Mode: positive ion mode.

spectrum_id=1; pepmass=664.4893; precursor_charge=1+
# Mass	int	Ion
523.466	0.372
345.782	0.186
254.247	0.272	C16H32NO+
151.156	0.229
113.129	0.501
111.116	0.385	C8H15+
109.098	0.385
95.084	0.690	C7H11+
93.065	0.236
85.100	0.605	C6H13+
81.069	1.000	C6H9+
71.085	0.895	C5H11+
69.074	0.206
57.071	0.960	C4H9+
END
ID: Level 3: PE 30:0 | C35H70NO8P | [M+H]+. Observed at 27.4 min.

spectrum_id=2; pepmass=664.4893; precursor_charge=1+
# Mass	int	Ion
523.468	0.162	C33H63O4+
299.252	0.123
254.258	0.168
193.181	0.139
111.111	0.185
109.100	0.380	C8H13+
97.101	0.200	C7H13+
95.084	0.169	C7H11+
85.099	0.331
83.084	0.274	C6H11+
81.070	0.434	C6H9+
71.085	0.579	C5H11+
69.073	0.264
57.072	1.000	C4H9+
END
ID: [M+H]+ of PE 30:0, C35H70NO8P. Estimated probability 0.92. Observed at 27.0 min.

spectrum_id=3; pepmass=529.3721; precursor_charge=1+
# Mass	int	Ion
529.368	0.013	C29H53O8+ (precursor)
247.207	0.220	C17H27O+
149.049	0.086
147.078	0.166
135.117	0.077	C10H15+
107.081	0.016
93.071	0.044	C7H9+
91.053	0.094	C7H7+
89.059	1.000
87.039	0.013
85.097	0.079
71.086	0.164	C5H11+
57.069	0.035
55.054	0.081	C4H7+
END
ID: Ion formula C29H53O8+; adduct and structure open. Another ion of the same compound would help confirm this. Estimated probability 0.92. Observed at 27.5 min.

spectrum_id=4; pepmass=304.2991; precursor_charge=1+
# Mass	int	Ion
304.299	0.734	C21H38N+ (precursor)
299.084	0.018
212.966	0.029
212.882	0.010
212.236	0.702	C14H30N+ (loss of C7H8)
111.119	0.167
92.118	0.027
92.040	0.030
91.879	0.036
91.054	1.000	C7H7+
69.069	0.099	C5H9+
65.040	0.180	C5H5+
58.066	0.561	C3H8N+
END
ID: Benzododecinium, CCCCCCCCCCCC[N+](C)(C)Cc1ccccc1 or a close isomer (C21H38N, [M]+). Class: Benzene and substituted derivatives. Estimated probability 0.94. Observed at 27.9 min.
Structure candidates for C21H38N [M]+, most likely first: Benzododecinium, CCCCCCCCCCCC[N+](C)(C)Cc1ccccc1 (0.94) | something else (0.06)

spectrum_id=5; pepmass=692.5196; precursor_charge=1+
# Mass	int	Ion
551.499	0.377	C35H67O4+
282.282	0.122	C18H36NO+
225.238	0.070
179.166	0.097
137.126	0.276
124.012	0.214
111.113	0.131
110.103	0.089
95.080	0.060
85.098	0.206
83.085	0.358	C6H11+
77.040	0.105	C6H5+
69.071	0.279	C5H9+
57.070	1.000	C4H9+
END
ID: Level 3: PE 32:0 | C37H74NO8P | [M+H]+. Observed at 27.1 min.

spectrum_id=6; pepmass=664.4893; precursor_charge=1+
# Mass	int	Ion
523.467	0.333	C33H63O4+
254.759	0.089
137.135	0.227
111.115	0.059	C8H15+
99.077	0.308
97.096	0.367
95.121	0.080
95.087	0.360	C7H11+
94.870	0.068
83.086	0.620	C6H11+
71.085	0.888	C5H11+
69.068	1.000	C5H9+
67.054	0.095	C5H7+
57.070	0.747	C4H9+
END
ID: PE 30:0, C35H70NO8P, [M+H]+; phosphatidylethanolamine by its class-specific fragments. Observed at 28.0 min.

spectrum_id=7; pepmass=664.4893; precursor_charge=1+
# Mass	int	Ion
523.466	0.373
352.159	0.064
177.166	0.084
109.099	0.219	C8H13+
97.094	0.138
95.086	0.486	C7H11+
85.101	0.248	C6H13+
83.083	0.483
81.066	0.273
79.053	0.087	C6H7+
71.088	0.389
67.056	0.152
57.070	1.000	C4H9+
55.053	0.070	C4H7+
END
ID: Lipid: PE 30:0 (C35H70NO8P, [M+H]+). Observed at 27.4 min.

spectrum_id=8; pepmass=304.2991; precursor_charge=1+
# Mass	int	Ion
304.300	0.812	C21H38N+ (precursor)
256.254	0.030
213.230	0.083
212.239	0.262	C14H30N+ (loss of C7H8)
118.091	0.077
91.054	1.000	C7H7+
58.067	0.832	C3H8N+
55.053	0.177	C4H7+
END
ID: Benzododecinium, CCCCCCCCCCCC[N+](C)(C)Cc1ccccc1 or a close isomer (C21H38N, [M]+). Estimated probability 0.95. Observed at 27.7 min.
Structure candidates for C21H38N [M]+, most likely first: Benzododecinium, CCCCCCCCCCCC[N+](C)(C)Cc1ccccc1 (0.95) | something else (0.05)

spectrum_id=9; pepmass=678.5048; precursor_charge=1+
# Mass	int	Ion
537.491	0.452	C34H65O4+
221.220	0.301
137.130	0.553
123.115	0.362
109.096	0.202
97.099	0.232
95.085	0.402	C7H11+
85.099	0.632	C6H13+
83.086	0.544	C6H11+
81.069	0.595	C6H9+
79.052	0.313
71.084	0.465	C5H11+
69.069	1.000	C5H9+
55.054	0.247	C4H7+
END
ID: PE 31:0, C36H72NO8P, [M+H]+; phosphatidylethanolamine by its class-specific fragments. Observed at 26.5 min.

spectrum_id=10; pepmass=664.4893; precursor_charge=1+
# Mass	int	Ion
523.459	0.722
268.247	0.285
254.243	0.260
212.234	0.420
125.130	0.300
123.114	0.733
109.100	0.731	C8H13+
95.086	1.000	C7H11+
85.061	0.438
81.068	0.643	C6H9+
71.086	0.411	C5H11+
69.072	0.176
67.054	0.355	C5H7+
57.067	0.317
END
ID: Ion formula C35H71NO8P+; adduct and structure open. Estimated probability 0.95. Observed at 26.5 min.

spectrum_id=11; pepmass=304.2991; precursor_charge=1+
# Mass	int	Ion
304.295	0.464
212.235	0.881	C14H30N+ (loss of C7H8)
212.183	0.017
91.869	0.013
91.055	1.000	C7H7+
58.065	0.311	C3H8N+
END
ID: Benzododecinium, CCCCCCCCCCCC[N+](C)(C)Cc1ccccc1 or a close isomer (C21H38N, [M]+). Estimated probability 0.97. Observed at 27.9 min.
Structure candidates for C21H38N [M]+, most likely first: Benzododecinium, CCCCCCCCCCCC[N+](C)(C)Cc1ccccc1 (0.97) | something else (0.03)

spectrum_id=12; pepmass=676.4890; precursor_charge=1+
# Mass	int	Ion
535.469	0.324	C34H63O4+
280.265	0.068	C18H34NO+
163.149	0.088	C12H19+
121.095	0.136
111.114	0.241
109.101	0.099	C8H13+
99.077	0.117
95.086	1.000	C7H11+
85.100	0.269	C6H13+
83.087	0.500	C6H11+
81.065	0.577
71.084	0.437	C5H11+
57.069	0.250	C4H9+
55.055	0.355	C4H7+
END
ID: PE 31:1, C36H70NO8P, [M+H]+; phosphatidylethanolamine by its class-specific fragments. Observed at 27.0 min.

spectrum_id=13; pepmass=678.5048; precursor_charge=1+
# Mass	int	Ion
537.494	0.633
282.280	0.200	C18H36NO+
137.126	0.167
123.115	0.244	C9H15+
111.117	0.301	C8H15+
109.099	0.958
95.088	0.466
83.084	0.216	C6H11+
81.072	0.994
73.065	0.177	C4H9O+
71.086	0.324	C5H11+
69.072	0.509
57.071	1.000	C4H9+
55.053	0.219	C4H7+
END
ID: PE 31:0, C36H72NO8P, [M+H]+; phosphatidylethanolamine by its class-specific fragments. Observed at 27.2 min.

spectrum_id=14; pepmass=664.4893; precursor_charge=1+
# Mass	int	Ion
523.764	0.241
523.463	0.767
254.245	0.561	C16H32NO+
123.113	0.390
109.101	0.480	C8H13+
99.080	0.231	C6H11O+
95.083	0.294
85.103	0.957	C6H13+
83.081	0.315
81.071	0.681	C6H9+
71.087	1.000	C5H11+
69.068	0.342	C5H9+
67.056	0.575	C5H7+
57.070	0.837	C4H9+
END
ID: Fragments are those of a phosphatidylethanolamine. Mass fits PE 30:0, C35H70NO8P, as [M+H]+. Observed at 27.8 min.

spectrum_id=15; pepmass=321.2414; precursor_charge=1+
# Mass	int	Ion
163.155	0.521
149.133	0.573	C11H17+
147.115	0.384	C11H15+
133.100	0.438	C10H13+
127.075	0.222	C7H11O2+
121.096	0.345
119.089	0.211
109.100	0.555	C8H13+
107.084	0.461	C8H11+
105.070	0.296	C8H9+
99.082	0.238
95.088	0.260
83.049	0.256	C5H7O+
81.070	1.000	C6H9+
END
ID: Ion formula C20H33O3+; adduct and structure open. Estimated probability 0.98. Observed at 26.8 min.

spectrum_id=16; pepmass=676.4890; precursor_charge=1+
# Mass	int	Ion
535.466	0.569
304.296	0.247	C21H38N+
268.259	0.257
254.234	0.272
237.225	0.270
123.115	0.423
109.100	0.285	C8H13+
97.098	1.000
95.087	0.871	C7H11+
85.102	0.276	C6H13+
81.070	0.354	C6H9+
69.069	0.301	C5H9+
67.053	0.264	C5H7+
57.069	0.847	C4H9+
END
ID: PE 31:1, C36H70NO8P, [M+H]+; phosphatidylethanolamine by its class-specific fragments. Only the total of carbons and double bonds is known. Observed at 27.8 min.

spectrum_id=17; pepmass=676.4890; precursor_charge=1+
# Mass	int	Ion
535.470	0.412	C34H63O4+
254.243	0.284
251.232	0.251
149.126	0.193
123.114	0.462
109.100	0.414	C8H13+
97.100	0.474	C7H13+
95.086	1.000	C7H11+
83.086	0.440	C6H11+
81.072	0.493
73.041	0.224
71.084	0.570	C5H11+
67.050	0.411
59.049	0.523	C3H7O+
END
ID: Fragments are those of a phosphatidylethanolamine. Mass fits PE 31:1, C36H70NO8P, as [M+H]+. Observed at 27.2 min.

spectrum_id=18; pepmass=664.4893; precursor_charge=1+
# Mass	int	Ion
523.476	0.501	C33H63O4+
440.209	0.238
285.232	0.055
268.258	0.411
193.184	0.195
109.095	0.198
97.102	0.735	C7H13+
95.084	0.264	C7H11+
85.101	0.054	C6H13+
85.060	0.095
83.084	0.432	C6H11+
71.086	0.432	C5H11+
69.068	0.195	C5H9+
57.069	1.000	C4H9+
END
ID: PE 30:0, C35H70NO8P, [M+H]+; phosphatidylethanolamine by its class-specific fragments. Observed at 28.2 min.

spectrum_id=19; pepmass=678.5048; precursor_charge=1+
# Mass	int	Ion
537.486	0.457	C34H65O4+
165.085	0.187
147.078	0.316
123.112	0.235
121.097	0.320
121.061	0.191
119.045	0.272
109.097	0.410
95.083	1.000
89.056	0.480
85.101	0.355	C6H13+
83.083	0.235
71.085	0.432	C5H11+
57.071	0.899	C4H9+
END
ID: phosphatidylethanolamine; PE 31:0; C36H72NO8P; [M+H]+. Observed at 27.4 min.

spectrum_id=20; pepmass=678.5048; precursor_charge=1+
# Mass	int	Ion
537.487	0.520	C34H65O4+
291.245	0.234
268.261	0.318	C17H34NO+
149.131	0.239	C11H17+
137.129	0.207
125.131	0.271	C9H17+
123.114	0.749
111.113	0.206
95.086	0.755	C7H11+
85.098	0.736
81.067	0.398
67.053	0.596	C5H7+
57.070	1.000	C4H9+
55.053	0.602	C4H7+
END
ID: PE 31:0, C36H72NO8P, [M+H]+; phosphatidylethanolamine by its class-specific fragments. Observed at 27.2 min.

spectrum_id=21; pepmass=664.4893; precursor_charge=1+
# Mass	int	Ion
523.468	0.218	C33H63O4+
254.253	0.173
207.212	0.141	C15H27+
137.127	0.061
109.106	0.038
97.101	0.344	C7H13+
95.087	0.674
85.100	0.378	C6H13+
83.083	0.251
81.069	0.282	C6H9+
71.091	0.068
69.069	0.458	C5H9+
67.053	0.158	C5H7+
57.072	1.000	C4H9+
END
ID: Ion formula C35H71NO8P+; adduct and structure open. Class: Glycerophospholipids. Estimated probability 0.99. Observed at 27.2 min.

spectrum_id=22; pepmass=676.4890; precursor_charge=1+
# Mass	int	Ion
535.466	0.509
157.157	0.379	C10H21O+
149.129	0.528
127.108	0.535
125.124	0.300
121.101	0.280	C9H13+
109.099	0.510
97.101	0.804	C7H13+
95.085	0.265	C7H11+
93.067	0.452
83.085	0.908	C6H11+
69.075	0.892
57.069	1.000	C4H9+
55.055	0.247	C4H7+
END
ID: Fragments are those of a phosphatidylethanolamine. Mass fits PE 31:1, C36H70NO8P, as [M+H]+. Observed at 26.5 min.

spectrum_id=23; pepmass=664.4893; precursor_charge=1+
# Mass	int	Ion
523.462	0.342
268.266	0.133	C17H34NO+
123.108	0.170
113.097	0.157	C7H13O+
109.100	0.528	C8H13+
97.099	0.127	C7H13+
95.086	0.353	C7H11+
83.082	0.103
81.070	0.506	C6H9+
73.090	0.200
71.085	1.000	C5H11+
69.070	0.244	C5H9+
67.055	0.269	C5H7+
57.071	0.796	C4H9+
END
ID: [M+H]+ of PE 30:0, C35H70NO8P. Estimated probability 0.93. Observed at 26.7 min.

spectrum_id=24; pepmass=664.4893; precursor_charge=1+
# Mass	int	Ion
523.465	0.481
299.251	0.189
179.173	0.137
155.010	0.254	C3H8O5P+
123.116	0.382	C9H15+
97.102	0.178	C7H13+
95.086	0.971	C7H11+
85.101	0.550	C6H13+
81.069	1.000	C6H9+
71.084	0.369	C5H11+
69.069	0.166	C5H9+
67.052	0.428
57.069	0.945	C4H9+
55.054	0.915	C4H7+
END
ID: Fragments are those of a phosphatidylethanolamine. Mass fits PE 30:0, C35H70NO8P, as [M+H]+. Observed at 26.9 min.

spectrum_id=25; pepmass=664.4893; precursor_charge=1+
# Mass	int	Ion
523.463	0.846
299.262	0.708
287.015	0.115
207.830	0.151
109.100	1.000	C8H13+
97.102	0.138	C7H13+
95.086	0.776	C7H11+
85.063	0.208	C5H9O+
83.085	0.870	C6H11+
81.076	0.485
71.084	0.608	C5H11+
71.047	0.727
69.071	0.447	C5H9+
57.070	0.760	C4H9+
END
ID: phosphatidylethanolamine; PE 30:0; C35H70NO8P; [M+H]+. Only the total of carbons and double bonds is known. Observed at 26.5 min.

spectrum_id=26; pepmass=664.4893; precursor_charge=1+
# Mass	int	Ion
523.464	0.335
313.276	0.146
254.248	0.233	C16H32NO+
193.187	0.144
111.115	0.100	C8H15+
109.098	0.295
97.104	0.122
95.085	1.000	C7H11+
85.100	0.338	C6H13+
81.074	0.363
71.086	0.516	C5H11+
69.070	0.139	C5H9+
57.067	0.414
55.053	0.298	C4H7+
END
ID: Fragments are those of a phosphatidylethanolamine. Mass fits PE 30:0, C35H70NO8P, as [M+H]+. Observed at 27.8 min.

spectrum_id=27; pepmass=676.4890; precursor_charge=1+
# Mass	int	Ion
535.472	0.374	C34H63O4+
268.265	0.139	C17H34NO+
167.142	0.317	C11H19O+
123.114	0.546
111.116	1.000	C8H15+
99.081	0.212	C6H11O+
97.099	0.323
95.084	0.685	C7H11+
81.070	0.482	C6H9+
69.069	0.696	C5H9+
67.054	0.740	C5H7+
57.067	0.179
57.035	0.120	C3H5O+
55.054	0.337	C4H7+
END
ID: [M+H]+ of PE 31:1, C36H70NO8P (rule-based lipid annotation). Observed at 27.4 min.

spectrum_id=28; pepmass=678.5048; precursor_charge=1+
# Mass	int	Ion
537.486	0.456	C34H65O4+
151.149	0.223	C11H19+
123.116	0.168	C9H15+
109.099	0.544
97.098	0.434
95.086	0.642	C7H11+
84.086	0.172
83.086	0.909	C6H11+
81.070	0.703	C6H9+
71.087	0.602	C5H11+
69.070	0.615	C5H9+
67.054	0.187	C5H7+
57.072	1.000
55.052	0.320
END
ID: PE 31:0, C36H72NO8P, [M+H]+; phosphatidylethanolamine by its class-specific fragments. Sum composition; the individual chains are not resolved. Observed at 26.8 min.

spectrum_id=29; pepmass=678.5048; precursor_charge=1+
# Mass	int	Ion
537.484	0.281	C34H65O4+
239.243	0.178
221.219	0.225
137.128	0.168
123.115	0.195	C9H15+
109.099	0.603
95.084	0.482	C7H11+
83.082	0.144
81.071	1.000	C6H9+
71.084	0.361	C5H11+
70.069	0.196
69.069	0.331	C5H9+
57.069	0.562	C4H9+
55.055	0.136	C4H7+
END
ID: Ion formula C36H73NO8P+; adduct and structure open. Estimated probability 1.00. Observed at 27.0 min.

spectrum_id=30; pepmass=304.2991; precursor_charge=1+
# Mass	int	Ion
304.297	0.582	C21H38N+ (precursor)
212.235	0.636	C14H30N+ (loss of C7H8)
91.054	1.000	C7H7+
59.069	0.028
58.065	0.274	C3H8N+
END
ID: Benzododecinium, CCCCCCCCCCCC[N+](C)(C)Cc1ccccc1 or a close isomer (C21H38N, [M]+). Estimated probability 0.97. Observed at 28.2 min.
Structure candidates for C21H38N [M]+, most likely first: Benzododecinium, CCCCCCCCCCCC[N+](C)(C)Cc1ccccc1 (0.97) | something else (0.03)

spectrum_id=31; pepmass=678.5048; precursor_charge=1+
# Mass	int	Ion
537.493	0.433
207.205	0.278
151.147	0.358	C11H19+
123.110	0.205
109.100	0.464	C8H13+
99.078	0.299
97.097	0.528
96.087	0.224
95.087	0.990	C7H11+
85.102	1.000	C6H13+
83.084	0.591	C6H11+
81.067	0.681
71.083	0.340
57.068	0.960	C4H9+
END
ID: phosphatidylethanolamine; PE 31:0; C36H72NO8P; [M+H]+. Observed at 26.6 min.

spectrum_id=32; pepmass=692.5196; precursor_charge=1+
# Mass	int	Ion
551.495	0.320
268.268	0.305
253.248	0.292
137.127	0.367
123.112	0.271
109.099	0.194	C8H13+
95.086	0.355	C7H11+
85.101	0.316	C6H13+
83.085	0.174	C6H11+
81.070	0.446	C6H9+
79.052	0.283
71.087	0.178	C5H11+
67.055	0.231	C5H7+
57.070	1.000	C4H9+
END
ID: Lipid: PE 32:0 (C37H74NO8P, [M+H]+). Observed at 27.8 min.

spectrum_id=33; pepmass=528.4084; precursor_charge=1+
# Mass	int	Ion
375.166	0.043
287.823	0.015
119.086	0.077	C9H11+
117.093	0.063	C6H13O2+
97.100	0.052	C7H13+
89.060	1.000	C4H9O2+
85.100	0.040	C6H13+
83.085	0.016
71.086	0.320	C5H11+
57.070	0.170	C4H9+
END
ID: Likely formula C26H54O9 ([M+NH4]+, ion C26H58NO9+). Class: Organooxygen compounds. Estimated probability 0.95. Observed at 26.6 min.
Structure candidates for C26H54O9 [M+NH4]+, most likely first: CCCCCCCCCCOCCOCCOCCOCCOCCOCCOCCOCCO (0.51) | something else (0.49)

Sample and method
Sample origin: Streptomyces sp.
Instrument: 6530A Q-TOF LC/MS
Latitude and longitude as deposited: 26.59 N, 102.03 W
Title: Mexican Actinobacterial Isolates
MassIVE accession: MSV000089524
